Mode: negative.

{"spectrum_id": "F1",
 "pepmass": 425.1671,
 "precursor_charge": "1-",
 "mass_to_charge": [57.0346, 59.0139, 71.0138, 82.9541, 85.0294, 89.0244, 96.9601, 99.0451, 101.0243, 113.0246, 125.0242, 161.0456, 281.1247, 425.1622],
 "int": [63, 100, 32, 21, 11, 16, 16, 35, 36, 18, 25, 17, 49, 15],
 "ann": ["C3H5O-", "C2H3O2-", "C3H3O2-", "", "C4H5O2-", "C3H5O3-", "", "C5H7O2-", "C4H5O3-", "C5H5O3-", "C6H5O3-", "C6H9O5-", "C11H21O8-", "precursor"]}
Ion C17H29O12-, likely [M-H]- of C17H30O12; structure open. Estimated probability 0.98. Energy setting: 27.5.

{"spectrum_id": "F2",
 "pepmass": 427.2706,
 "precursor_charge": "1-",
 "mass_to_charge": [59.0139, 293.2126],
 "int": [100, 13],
 "ann": ["C2H3O2-", "C18H29O3-"]}
Composition C23H39O7-; not identified further. Estimated probability 1.00. Energy setting: 27.5.

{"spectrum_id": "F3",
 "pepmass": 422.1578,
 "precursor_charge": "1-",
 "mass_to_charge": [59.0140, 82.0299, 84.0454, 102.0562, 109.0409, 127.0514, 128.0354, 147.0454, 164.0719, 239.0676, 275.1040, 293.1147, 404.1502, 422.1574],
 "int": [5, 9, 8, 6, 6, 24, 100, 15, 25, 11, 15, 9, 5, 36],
 "ann": ["C2H3O2-", "C4H4NO-", "C4H6NO-", "C4H8NO2-", "C5H5N2O-", "C5H7N2O2-", "C5H6NO3-", "C9H7O2-", "C9H10NO2-", "C10H11N2O5-", "C14H15N2O4-", "C14H17N2O5-", "", "precursor"]}
Ion C19H24N3O8-, likely [M-H]- of C19H25N3O8; structure open. Class: Carboxylic acids and derivatives. Estimated probability 0.94. Energy setting: 27.5.
Candidates for C19H25N3O8 [M-H]-, with the chance of each: Glu-Glu-Phe, NC(CCC(=O)O)C(=O)NC(CCC(=O)O)C(=O)NC(Cc1ccccc1)C(=O)O 0.23; NC(CCC(=O)NC(CCC(=O)O)C(=O)NC(Cc1ccccc1)C(=O)O)C(=O)O (in silico) 0.06; other 0.71

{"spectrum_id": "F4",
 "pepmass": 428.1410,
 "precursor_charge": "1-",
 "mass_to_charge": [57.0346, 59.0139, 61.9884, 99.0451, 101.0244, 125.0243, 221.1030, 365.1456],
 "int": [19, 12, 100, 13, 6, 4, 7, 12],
 "ann": ["C3H5O-", "C2H3O2-", "", "C5H7O2-", "C4H5O3-", "C6H5O3-", "C9H17O6-", ""]}
The ion is best explained as C15H26NO13-. Energy setting: 27.5.

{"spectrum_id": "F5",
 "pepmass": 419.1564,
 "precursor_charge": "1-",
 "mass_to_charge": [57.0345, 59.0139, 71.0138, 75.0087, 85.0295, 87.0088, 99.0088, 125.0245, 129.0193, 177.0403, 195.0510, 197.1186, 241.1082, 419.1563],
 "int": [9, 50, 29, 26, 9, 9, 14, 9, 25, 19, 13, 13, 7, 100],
 "ann": ["C3H5O-", "C2H3O2-", "C3H3O2-", "C2H3O3-", "C4H5O2-", "C3H3O3-", "C4H3O3-", "C6H5O3-", "C5H5O4-", "C6H9O6-", "C6H11O7-", "C11H17O3-", "C12H17O5-", "precursor"]}
Ion C18H27O11-, likely [M-H]- of C18H28O11; structure open. Estimated probability 0.99. Energy setting: 27.5.

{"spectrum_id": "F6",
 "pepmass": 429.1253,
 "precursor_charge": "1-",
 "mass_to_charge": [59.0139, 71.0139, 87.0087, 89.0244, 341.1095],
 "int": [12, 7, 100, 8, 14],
 "ann": ["C2H3O2-", "C3H3O2-", "C3H3O3-", "C3H5O3-", "C12H21O11- (loss of C3H4O3)"]}
Ion C15H25O14-, likely [M-H]- of C15H26O14; structure open. Estimated probability 0.93. Energy setting: 27.5.

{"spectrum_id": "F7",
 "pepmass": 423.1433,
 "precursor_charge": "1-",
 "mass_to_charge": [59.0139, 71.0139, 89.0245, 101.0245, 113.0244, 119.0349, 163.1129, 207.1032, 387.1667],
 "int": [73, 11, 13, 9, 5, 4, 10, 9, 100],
 "ann": ["C2H3O2-", "C3H3O2-", "C3H5O3-", "C4H5O3-", "C5H5O3-", "C4H7O4-", "C11H15O-", "C12H15O3-", "C18H27O9- (loss of HCl)"]}
Ion C18H28ClO9-, likely [M+Cl]- of C18H28O9; structure open. Estimated probability 0.93. Energy setting: 27.5.
Candidates for C18H28O9 [M+Cl]-, with the chance of each: 12:4+3O fatty acyl hexoside, O=C(O)CC1CCC(=O)C1CC=CCCOC1OC(CO)C(O)C(O)C1O 0.12; CC=CC(CC1C(=O)CCC1CC(=O)O)OC1OC(CO)C(O)C(O)C1O 0.06; other 0.82

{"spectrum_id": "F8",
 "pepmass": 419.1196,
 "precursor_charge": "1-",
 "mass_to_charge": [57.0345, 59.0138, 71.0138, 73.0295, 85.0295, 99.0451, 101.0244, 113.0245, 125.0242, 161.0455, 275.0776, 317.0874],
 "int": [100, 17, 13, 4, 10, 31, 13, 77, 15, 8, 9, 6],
 "ann": ["C3H5O-", "C2H3O2-", "C3H3O2-", "C3H5O2-", "C4H5O2-", "C5H7O2-", "C4H5O3-", "C5H5O3-", "C6H5O3-", "C6H9O5-", "C11H15O8-", "C13H17O9-"]}
Ion C17H23O12-, likely [M-H]- of C17H24O12; structure open. Estimated probability 0.94. Energy setting: 27.5.

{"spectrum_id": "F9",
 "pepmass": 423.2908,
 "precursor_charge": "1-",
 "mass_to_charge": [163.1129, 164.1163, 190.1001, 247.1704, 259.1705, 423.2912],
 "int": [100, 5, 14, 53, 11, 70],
 "ann": ["C11H15O-", "", "C12H14O2-•", "C16H23O2-", "C17H23O2-", "precursor"]}
Ion C28H39O3-, likely [M-H]- of C28H40O3; structure open. Estimated probability 0.87. Energy setting: 27.5.
Candidates for C28H40O3 [M-H]-, with the chance of each: CCC(C)C(=O)Oc1c(Cc2cc(C)cc(C(C)(C)C)c2O)cc(C)cc1C(C)(C)C 0.42; CCCCC(=O)Oc1c(Cc2cc(C)cc(C(C)(C)C)c2O)cc(C)cc1C(C)(C)C 0.17; other 0.41

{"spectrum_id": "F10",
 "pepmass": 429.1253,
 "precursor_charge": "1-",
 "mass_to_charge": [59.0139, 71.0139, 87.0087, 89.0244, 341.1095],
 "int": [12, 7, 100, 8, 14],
 "ann": ["C2H3O2-", "C3H3O2-", "C3H3O3-", "C3H5O3-", "C12H21O11- (loss of C3H4O3)"]}
Ion C15H25O14-, likely [M-H]- of C15H26O14; structure open. Estimated probability 0.93. Energy setting: 27.5.

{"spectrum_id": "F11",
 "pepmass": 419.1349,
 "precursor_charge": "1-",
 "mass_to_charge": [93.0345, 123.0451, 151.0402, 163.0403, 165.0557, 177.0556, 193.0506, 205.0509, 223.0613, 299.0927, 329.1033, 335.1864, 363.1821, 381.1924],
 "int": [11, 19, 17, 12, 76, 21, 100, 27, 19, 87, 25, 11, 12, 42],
 "ann": ["C6H5O-", "C7H7O2-", "C8H7O3-", "C9H7O3-", "C9H9O3-", "C10H9O3-", "C10H9O4-", "C11H9O4-", "C11H11O5-", "C17H15O5-", "C18H17O6- (loss of C3H6O3)", "", "", ""]}
Ion C21H23O9-, likely [M-H]- of C21H24O9; structure open. Class: Linear 1,3-diarylpropanoids. Estimated probability 0.98. Energy setting: 27.5.

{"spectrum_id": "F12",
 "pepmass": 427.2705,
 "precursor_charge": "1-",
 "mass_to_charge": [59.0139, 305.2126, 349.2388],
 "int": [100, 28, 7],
 "ann": ["C2H3O2-", "C19H29O3-", "C21H33O4- (loss of C2H6O3)"]}
Composition C23H39O7-; not identified further. Estimated probability 0.96. Energy setting: 27.5.

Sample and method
Organism listed for the study: Glycine max
Acquired on: Q Exactive
Data set: Reference metabolome of Glycine max, several tissues, redundant spectra removed
